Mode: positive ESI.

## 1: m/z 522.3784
    109.0993 (12) (C8H13+)
    121.1010 (12)
    135.1162 (9)
    145.1033 (13)
    159.1161 (13) (C12H15+)
    163.1484 (13)
    181.1177 (9)
    187.1453 (9)
    189.1625 (40)
    191.1427 (9) (C13H19O+)
    207.1732 (56) (C14H23O+)
    231.1338 (9)
    231.1710 (8)
    245.1526 (8) (C16H21O2+)
    263.1640 (12) (C16H23O3+)
    429.3010 (10) (C27H41O4+ loss of C3H11NO2)
    435.3197 (10)
    451.3224 (12) (C30H43O3+ loss of H9NO3)
    453.3309 (64)
    454.3336 (14)
    464.3881 (100)
    469.3287 (43) (C30H45O4+ loss of 2 H2O + NH3)
    471.3456 (56)
    472.3495 (17)
    487.3402 (74) (C30H47O5+ loss of H2O + NH3)
    488.3551 (12)
    505.3478 (50) (C30H49O6+ loss of NH3)
    522.3806 (23) (C30H52NO6+ precursor)
Likely formula C30H48O6 ([M+NH4]+, ion C30H52NO6+). Estimated probability 0.96. Eluted at 3.2 min.

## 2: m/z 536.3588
    109.1006 (33) (C8H13+)
    133.1015 (30) (C10H13+)
    135.1165 (19)
    147.1153 (32) (C11H15+)
    149.0928 (18)
    151.1117 (15) (C10H15O+)
    157.1004 (15) (C12H13+)
    161.1343 (20)
    165.1243 (49)
    167.0704 (20) (C9H11O3+)
    167.1053 (14) (C10H15O2+)
    173.1363 (19)
    175.1513 (15)
    183.1387 (43) (C11H19O2+)
    187.1462 (31) (C14H19+)
    193.1227 (17) (C12H17O2+)
    215.1375 (15)
    233.1545 (19) (C15H21O2+)
    275.1987 (43) (C18H27O2+)
    303.1875 (26)
    337.1983 (23) (C19H29O5+)
    467.3083 (25)
    483.3074 (32) (C30H43O5+ loss of 2 H2O + NH3)
    485.3239 (53)
    501.3229 (61) (C30H45O6+ loss of H2O + NH3)
    519.3337 (100) (C30H47O7+ loss of NH3)
    520.3319 (26) (C29H46NO7+ loss of CH4)
    536.3619 (21) (C30H50NO7+ precursor)
Composition C30H50NO7+; not identified further. Estimated probability 0.99. Eluted at 3.2 min.

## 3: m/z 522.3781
    95.0837 (11) (C7H11+)
    107.0847 (13) (C8H11+)
    133.1016 (11) (C10H13+)
    135.1149 (14)
    149.1377 (15)
    175.1462 (10) (C13H19+)
    181.0892 (10)
    189.1632 (27)
    193.1561 (10) (C13H21O+)
    203.1762 (11)
    207.0960 (11)
    207.1748 (35) (C14H23O+)
    263.1652 (16) (C16H23O3+)
    435.3310 (14)
    451.3242 (26) (C30H43O3+ loss of H9NO3)
    453.3309 (63)
    464.3872 (100)
    469.3271 (51) (C30H45O4+ loss of 2 H2O + NH3)
    470.3454 (12) (C26H48NO6+ loss of C4H4)
    471.3427 (77)
    472.3492 (14)
    486.3347 (13)
    487.3387 (69) (C30H47O5+ loss of H2O + NH3)
    488.3408 (16)
    504.3417 (12)
    505.3474 (52) (C30H49O6+ loss of NH3)
    506.3434 (13) (C29H48NO6+ loss of CH4)
    522.3723 (38) (C30H52NO6+ precursor)
Likely formula C30H48O6 ([M+NH4]+, ion C30H52NO6+). Estimated probability 0.95. Eluted at 3.2 min.

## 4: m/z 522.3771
    93.0707 (10) (C7H9+)
    107.0849 (21) (C8H11+)
    109.1016 (19) (C8H13+)
    119.0836 (15) (C9H11+)
    133.1034 (13)
    135.1152 (22)
    163.1118 (12) (C11H15O+)
    175.1508 (11)
    189.1641 (43)
    193.1605 (11) (C13H21O+)
    207.1748 (75) (C14H23O+)
    223.1693 (19) (C14H23O2+)
    263.1645 (16) (C16H23O3+)
    435.3230 (17)
    451.3215 (12) (C30H43O3+ loss of H9NO3)
    453.3358 (70)
    454.3404 (10)
    464.3847 (100)
    469.3249 (49) (C30H45O4+ loss of 2 H2O + NH3)
    470.3349 (17)
    471.3454 (80)
    472.3477 (20)
    486.3291 (18)
    487.3403 (77) (C30H47O5+ loss of H2O + NH3)
    488.3425 (32)
    505.3512 (70) (C30H49O6+ loss of NH3)
    506.3600 (14)
    522.3779 (43) (C30H52NO6+ precursor)
Likely formula C30H48O6 ([M+NH4]+, ion C30H52NO6+). Estimated probability 0.96. Eluted at 3.2 min.

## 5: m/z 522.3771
    109.1007 (23) (C8H13+)
    121.0994 (11)
    133.1019 (15) (C10H13+)
    135.1172 (23)
    147.1185 (9)
    175.1472 (9) (C13H19+)
    177.1638 (9)
    189.1630 (41)
    191.1434 (11) (C13H19O+)
    203.1700 (8)
    207.1736 (60) (C14H23O+)
    231.1368 (9) (C15H19O2+)
    263.1616 (9) (C16H23O3+)
    435.3232 (16)
    451.3208 (18) (C30H43O3+ loss of H9NO3)
    453.3343 (51)
    454.3447 (17)
    464.3861 (100)
    469.3258 (52) (C30H45O4+ loss of 2 H2O + NH3)
    470.3379 (12)
    471.3457 (99)
    472.3470 (9)
    487.3377 (75) (C30H47O5+ loss of H2O + NH3)
    488.3489 (25)
    504.3450 (12)
    505.3532 (69) (C30H49O6+ loss of NH3)
    506.3631 (18)
    522.3760 (49) (C30H52NO6+ precursor)
Likely formula C30H48O6 ([M+NH4]+, ion C30H52NO6+). Estimated probability 0.96. Eluted at 3.2 min.

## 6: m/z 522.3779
    107.0882 (10)
    109.0998 (16) (C8H13+)
    133.1008 (11) (C10H13+)
    135.1165 (10)
    159.1219 (10)
    161.1312 (12)
    163.1118 (10) (C11H15O+)
    177.1623 (17)
    187.1471 (10) (C14H19+)
    189.1624 (31)
    201.1683 (10)
    205.1590 (12) (C14H21O+)
    207.1726 (54) (C14H23O+)
    441.3264 (10)
    451.3289 (10)
    453.3329 (53)
    454.3393 (15)
    459.3536 (12)
    464.3857 (96)
    469.3310 (42) (C30H45O4+ loss of 2 H2O + NH3)
    470.3354 (12)
    471.3476 (84)
    472.3493 (17)
    487.3374 (100) (C30H47O5+ loss of H2O + NH3)
    488.3512 (19)
    504.3279 (10)
    505.3501 (68) (C30H49O6+ loss of NH3)
    522.3778 (49) (C30H52NO6+ precursor)
Likely formula C30H48O6 ([M+NH4]+, ion C30H52NO6+). Estimated probability 0.96. Eluted at 3.3 min.

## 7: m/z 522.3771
    109.1001 (29) (C8H13+)
    125.0947 (10) (C8H13O+)
    133.1004 (11) (C10H13+)
    135.1186 (14)
    175.1494 (11) (C13H19+)
    177.1654 (10)
    189.1632 (20)
    203.1443 (12) (C14H19O+)
    207.1733 (47) (C14H23O+)
    231.1363 (10) (C15H19O2+)
    261.1814 (10) (C17H25O2+)
    263.1589 (11)
    371.2552 (11)
    375.2662 (10) (C27H35O+)
    411.2825 (10)
    429.2942 (12) (C27H41O4+ loss of C3H11NO2)
    453.3301 (47)
    464.3870 (100)
    469.2936 (10)
    469.3334 (36) (C30H45O4+ loss of 2 H2O + NH3)
    470.3341 (15)
    471.3443 (76)
    472.3515 (15)
    487.3461 (82) (C30H47O5+ loss of H2O + NH3)
    488.3419 (17) (C29H46NO5+ loss of CH6O)
    505.3513 (44) (C30H49O6+ loss of NH3)
    506.3476 (12) (C29H48NO6+ loss of CH4)
    522.3757 (40) (C30H52NO6+ precursor)
Likely formula C30H48O6 ([M+NH4]+, ion C30H52NO6+). Estimated probability 0.95. Eluted at 3.3 min.

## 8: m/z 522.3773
    121.1015 (12)
    145.1029 (15)
    151.0778 (10)
    161.1321 (13)
    177.1638 (15)
    189.1249 (10) (C13H17O+)
    189.1625 (12)
    193.1572 (10) (C13H21O+)
    207.1745 (31) (C14H23O+)
    245.1574 (14)
    263.1666 (28)
    315.2243 (11)
    435.3199 (16)
    441.3452 (11)
    451.3108 (20)
    453.3322 (64)
    464.3886 (54)
    469.3259 (43) (C30H45O4+ loss of 2 H2O + NH3)
    471.3449 (78)
    472.3539 (12)
    486.3200 (11)
    486.3389 (12)
    487.3371 (100) (C30H47O5+ loss of H2O + NH3)
    488.3408 (17)
    504.3325 (13)
    505.3484 (67) (C30H49O6+ loss of NH3)
    506.3587 (15)
    522.3745 (83) (C30H52NO6+ precursor)
Composition C30H52NO6+; not identified further. Estimated probability 0.97. Eluted at 3.5 min.

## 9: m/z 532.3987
    107.0863 (5) (C8H11+)
    109.1008 (10) (C8H13+)
    121.1027 (10)
    149.1317 (7)
    159.1147 (5) (C12H15+)
    161.1319 (10)
    163.1501 (5)
    175.1483 (9) (C13H19+)
    187.1487 (17) (C14H19+)
    197.1298 (6) (C15H17+)
    201.1634 (5) (C15H21+)
    205.1577 (5) (C14H21O+)
    217.1588 (7) (C15H21O+)
    217.1958 (8) (C16H25+)
    244.1673 (10) (C16H22NO+)
    261.2201 (10) (C18H29O+)
    264.1963 (10) (C16H26NO2+)
    353.2651 (11) (C21H37O4+)
    421.3412 (11) (C30H45O+)
    437.3410 (10) (C30H45O2+ loss of C2H9NO3)
    455.3531 (18) (C30H47O3+ loss of C2H7NO2)
    480.3850 (15)
    481.3915 (5)
    497.2896 (6)
    514.3884 (53) (C32H52NO4+ loss of H2O)
    515.3043 (5)
    515.3890 (8)
    532.3981 (100) (C32H54NO5+ precursor)
Composition C32H54NO5+; not identified further. Estimated probability 0.97. Eluted at 3.6 min.

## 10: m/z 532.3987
    95.0858 (6) (C7H11+)
    109.1027 (9) (C8H13+)
    119.0844 (7) (C9H11+)
    145.1050 (5)
    147.1181 (7) (C11H15+)
    161.1304 (5)
    175.1466 (6) (C13H19+)
    187.1474 (12) (C14H19+)
    189.1631 (5)
    199.1479 (8) (C15H19+)
    201.1641 (6) (C15H21+)
    215.1760 (5)
    217.1563 (6) (C15H21O+)
    243.2098 (5) (C18H27+)
    244.1695 (5) (C16H22NO+)
    261.2239 (9)
    264.1939 (6) (C16H26NO2+)
    353.2684 (8) (C21H37O4+)
    403.3334 (5) (C30H43+)
    421.3442 (12) (C30H45O+)
    437.3435 (9) (C30H45O2+ loss of C2H9NO3)
    438.3428 (5)
    455.3539 (14) (C30H47O3+ loss of C2H7NO2)
    480.3824 (24)
    514.3892 (55) (C32H52NO4+ loss of H2O)
    515.3143 (5)
    515.3911 (9)
    532.3987 (100) (C32H54NO5+ precursor)
Composition C32H54NO5+; not identified further. Estimated probability 0.97. Eluted at 3.7 min.

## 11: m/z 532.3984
    107.0848 (7) (C8H11+)
    109.1025 (9) (C8H13+)
    121.1018 (5)
    133.0994 (7) (C10H13+)
    149.1323 (7)
    159.1153 (6) (C12H15+)
    161.1316 (9)
    173.1311 (5) (C13H17+)
    175.1481 (9) (C13H19+)
    187.1473 (17) (C14H19+)
    189.1682 (5)
    201.1634 (6) (C15H21+)
    217.1569 (5) (C15H21O+)
    217.1947 (7) (C16H25+)
    244.1687 (5) (C16H22NO+)
    261.2183 (7) (C18H29O+)
    264.1903 (9)
    335.2652 (6)
    353.2650 (8) (C21H37O4+)
    403.3315 (8) (C30H43+)
    421.3510 (7)
    437.3422 (9) (C30H45O2+ loss of C2H9NO3)
    455.3465 (17) (C30H47O3+ loss of C2H7NO2)
    480.3815 (18)
    497.2978 (5)
    514.3898 (50) (C32H52NO4+ loss of H2O)
    515.3865 (10)
    532.3974 (100) (C32H54NO5+ precursor)
Composition C32H54NO5+; not identified further. Estimated probability 0.97. Eluted at 3.7 min.

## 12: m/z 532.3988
    109.1016 (7) (C8H13+)
    121.1010 (4)
    135.1175 (4)
    149.1336 (6)
    159.1163 (6) (C12H15+)
    161.1303 (8)
    175.1473 (9) (C13H19+)
    187.1473 (14) (C14H19+)
    199.1473 (4) (C15H19+)
    201.1640 (5) (C15H21+)
    205.1565 (4) (C14H21O+)
    215.1771 (4) (C16H23+)
    217.1922 (5) (C16H25+)
    244.1717 (9) (C16H22NO+)
    261.2206 (5) (C18H29O+)
    264.1924 (8)
    353.2687 (8) (C21H37O4+)
    403.3328 (6) (C30H43+)
    421.3461 (11) (C30H45O+)
    437.3424 (7) (C30H45O2+ loss of C2H9NO3)
    455.3484 (12) (C30H47O3+ loss of C2H7NO2)
    480.3795 (20)
    481.3873 (4)
    496.3791 (4) (C32H50NO3+ loss of 2 H2O)
    497.2928 (4)
    514.3859 (46) (C32H52NO4+ loss of H2O)
    515.3945 (7)
    532.3976 (100) (C32H54NO5+ precursor)
Composition C32H54NO5+; not identified further. Estimated probability 0.97. Eluted at 3.7 min.

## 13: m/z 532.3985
    95.0867 (5) (C7H11+)
    109.1013 (11) (C8H13+)
    119.0845 (6) (C9H11+)
    121.1013 (6)
    133.1018 (5) (C10H13+)
    135.1185 (5)
    147.1142 (6)
    159.1184 (6)
    161.1313 (8)
    173.1309 (5) (C13H17+)
    175.1483 (7) (C13H19+)
    187.1472 (10) (C14H19+)
    199.1476 (6) (C15H19+)
    201.1629 (6) (C15H21+)
    205.1582 (9) (C14H21O+)
    217.1584 (7) (C15H21O+)
    244.1668 (9)
    261.2213 (6) (C18H29O+)
    264.1915 (6)
    353.2682 (5) (C21H37O4+)
    403.3342 (7) (C30H43+)
    421.3467 (13) (C30H45O+)
    437.3408 (7) (C30H45O2+ loss of C2H9NO3)
    455.3552 (7) (C30H47O3+ loss of C2H7NO2)
    480.3808 (24)
    514.3864 (37) (C32H52NO4+ loss of H2O)
    515.3892 (6)
    532.3984 (100) (C32H54NO5+ precursor)
Composition C32H54NO5+; not identified further. Estimated probability 0.97. Eluted at 3.7 min.

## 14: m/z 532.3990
    107.0868 (6) (C8H11+)
    109.1025 (9) (C8H13+)
    121.0993 (5)
    133.1028 (4) (C10H13+)
    135.1169 (5)
    147.1164 (6) (C11H15+)
    161.1320 (4)
    173.1328 (6) (C13H17+)
    175.1501 (8)
    187.1482 (12) (C14H19+)
    201.1628 (7) (C15H21+)
    205.1533 (5)
    215.1781 (5) (C16H23+)
    217.1553 (4)
    217.1948 (5) (C16H25+)
    244.1697 (9) (C16H22NO+)
    261.2210 (4) (C18H29O+)
    264.1981 (5) (C16H26NO2+)
    353.2733 (6)
    403.3381 (8)
    421.3430 (10) (C30H45O+)
    437.3360 (8) (C30H45O2+ loss of C2H9NO3)
    455.3481 (17) (C30H47O3+ loss of C2H7NO2)
    480.3817 (20)
    481.3837 (4)
    514.3889 (42) (C32H52NO4+ loss of H2O)
    515.3932 (8)
    532.3989 (100) (C32H54NO5+ precursor)
Composition C32H54NO5+; not identified further. Estimated probability 0.97. Eluted at 3.7 min.

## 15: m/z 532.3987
    107.0853 (5) (C8H11+)
    109.0998 (6) (C8H13+)
    121.1022 (5)
    123.1182 (4)
    133.1007 (6) (C10H13+)
    135.1176 (5)
    161.1319 (7)
    173.1322 (6) (C13H17+)
    175.1495 (8) (C13H19+)
    187.1477 (12) (C14H19+)
    189.1615 (5)
    199.1468 (6) (C15H19+)
    201.1647 (5) (C15H21+)
    217.1613 (4)
    217.1959 (6) (C16H25+)
    244.1669 (7)
    261.2203 (6) (C18H29O+)
    264.1957 (7) (C16H26NO2+)
    353.2661 (8) (C21H37O4+)
    403.3355 (7) (C30H43+)
    421.3463 (11) (C30H45O+)
    437.3373 (8) (C30H45O2+ loss of C2H9NO3)
    455.3504 (10) (C30H47O3+ loss of C2H7NO2)
    480.3838 (21)
    481.3826 (5)
    514.3867 (37) (C32H52NO4+ loss of H2O)
    515.3888 (9)
    532.3967 (100) (C32H54NO5+ precursor)
Composition C32H54NO5+; not identified further. Estimated probability 0.97. Eluted at 3.8 min.

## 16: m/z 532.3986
    107.0839 (5) (C8H11+)
    109.1010 (9) (C8H13+)
    121.1029 (6)
    133.1012 (7) (C10H13+)
    135.1150 (6)
    147.1156 (6) (C11H15+)
    159.1176 (5) (C12H15+)
    161.1306 (5)
    173.1316 (5) (C13H17+)
    175.1486 (7) (C13H19+)
    187.1480 (10) (C14H19+)
    189.1653 (4)
    199.1493 (5) (C15H19+)
    201.1616 (5) (C15H21+)
    217.1585 (6) (C15H21O+)
    217.1955 (8) (C16H25+)
    244.1675 (7) (C16H22NO+)
    261.2207 (5) (C18H29O+)
    264.1932 (8) (C16H26NO2+)
    305.2464 (4) (C20H33O2+)
    353.2700 (9) (C21H37O4+)
    421.3465 (13) (C30H45O+)
    437.3407 (8) (C30H45O2+ loss of C2H9NO3)
    455.3483 (13) (C30H47O3+ loss of C2H7NO2)
    480.3826 (22)
    514.3877 (35) (C32H52NO4+ loss of H2O)
    515.3923 (10)
    532.3987 (100) (C32H54NO5+ precursor)
Composition C32H54NO5+; not identified further. Estimated probability 0.97. Eluted at 3.8 min.

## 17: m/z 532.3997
    95.0865 (4) (C7H11+)
    109.1006 (5) (C8H13+)
    121.1006 (5)
    123.1168 (4)
    135.1174 (5)
    147.1165 (6) (C11H15+)
    149.1330 (5)
    159.1176 (4) (C12H15+)
    161.1336 (5)
    173.1333 (5) (C13H17+)
    175.1483 (6) (C13H19+)
    187.1469 (13) (C14H19+)
    205.1574 (6) (C14H21O+)
    215.1790 (4) (C16H23+)
    217.1943 (5) (C16H25+)
    244.1688 (8) (C16H22NO+)
    261.2181 (6) (C18H29O+)
    264.1941 (8) (C16H26NO2+)
    353.2675 (7) (C21H37O4+)
    403.3389 (5)
    421.3458 (12) (C30H45O+)
    437.3398 (6) (C30H45O2+ loss of C2H9NO3)
    438.3396 (4) (C29H44NO2+ loss of C3H10O3)
    455.3506 (11) (C30H47O3+ loss of C2H7NO2)
    480.3833 (25)
    514.3885 (43) (C32H52NO4+ loss of H2O)
    515.3937 (5)
    532.3992 (100) (C32H54NO5+ precursor)
Composition C32H54NO5+; not identified further. Estimated probability 0.97. Eluted at 3.8 min.

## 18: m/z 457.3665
    95.0868 (3) (C7H11+)
    107.0856 (4) (C8H11+)
    109.1003 (6) (C8H13+)
    121.1008 (3)
    123.1181 (2)
    135.1170 (3)
    147.1160 (4) (C11H15+)
    161.1317 (2)
    165.1265 (19) (C11H17O+)
    173.1325 (2) (C13H17+)
    187.1459 (2) (C14H19+)
    191.1805 (2)
    201.1634 (6) (C15H21+)
    203.1791 (6)
    221.1516 (3) (C14H21O2+)
    227.1790 (2) (C17H23+)
    249.1838 (15) (C16H25O2+)
    269.2265 (4) (C20H29+)
    277.2141 (2) (C18H29O2+)
    287.2373 (3) (C20H31O+)
    305.2473 (5) (C20H33O2+)
    403.3330 (8) (C30H43+ loss of 3 H2O)
    404.3367 (2)
    421.3445 (33) (C30H45O+ loss of 2 H2O)
    422.3497 (7)
    439.3560 (26) (C30H47O2+ loss of H2O)
    440.3581 (5)
    457.3659 (100) (C30H49O3+ precursor)
Composition C30H49O3+; not identified further. Estimated probability 1.00. Eluted at 3.8 min.

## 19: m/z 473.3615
    107.0856 (5) (C8H11+)
    109.1004 (7) (C8H13+)
    119.0857 (4) (C9H11+)
    121.1009 (15)
    123.1166 (6)
    147.1172 (4) (C11H15+)
    149.1310 (6)
    159.1161 (3) (C12H15+)
    161.1302 (4)
    165.1265 (5) (C11H17O+)
    173.1341 (5) (C13H17+)
    175.1483 (5) (C13H19+)
    217.1578 (3) (C15H21O+)
    219.1739 (3) (C15H23O+)
    233.1867 (3)
    301.2535 (4) (C21H33O+)
    335.2562 (5) (C21H35O3+)
    421.3227 (4)
    437.3391 (11) (C30H45O2+ loss of 2 H2O)
    438.3401 (4)
    439.2746 (5)
    439.3184 (6) (C29H43O3+ loss of CH6O)
    439.3567 (5)
    455.3495 (52) (C30H47O3+ loss of H2O)
    456.3186 (9)
    456.3484 (15)
    457.3277 (12) (C29H45O4+ loss of CH4)
    473.3597 (100) (C30H49O4+ precursor)
Composition C30H49O4+; not identified further. Estimated probability 1.00. Eluted at 3.9 min.

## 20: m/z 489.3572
    109.1011 (6) (C8H13+)
    147.1152 (5) (C11H15+)
    159.1153 (7) (C12H15+)
    161.1313 (6)
    165.1265 (5) (C11H17O+)
    175.1450 (5)
    227.1808 (5) (C17H23+)
    251.1577 (6)
    397.3102 (5) (C27H41O2+ loss of C3H8O3)
    419.3310 (5)
    435.3101 (8) (C26H43O5+ loss of C4H6)
    435.3219 (8) (C30H43O2+ loss of 3 H2O)
    437.3095 (6)
    437.3411 (12)
    439.3514 (9)
    453.2939 (8)
    453.3369 (21) (C30H45O3+ loss of 2 H2O)
    454.3043 (8)
    454.3113 (11)
    454.3349 (11)
    455.3183 (24) (C29H43O4+ loss of CH6O)
    455.3498 (31)
    470.3286 (6)
    471.3491 (32) (C30H47O4+ loss of H2O)
    472.3516 (14)
    473.3236 (22) (C29H45O5+ loss of CH4)
    473.3591 (21)
    489.3566 (100) (C30H49O5+ precursor)
Composition C30H49O5+; not identified further. Estimated probability 0.99. Eluted at 3.9 min.

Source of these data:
Sample origin: Euphorbia fiherenensis
Mass spectrometer: Maxis II q-TOF
Preparation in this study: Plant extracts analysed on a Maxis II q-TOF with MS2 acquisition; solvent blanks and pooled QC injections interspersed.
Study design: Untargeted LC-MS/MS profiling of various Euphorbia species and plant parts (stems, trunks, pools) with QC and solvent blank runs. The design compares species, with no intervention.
Study: Various plant parts
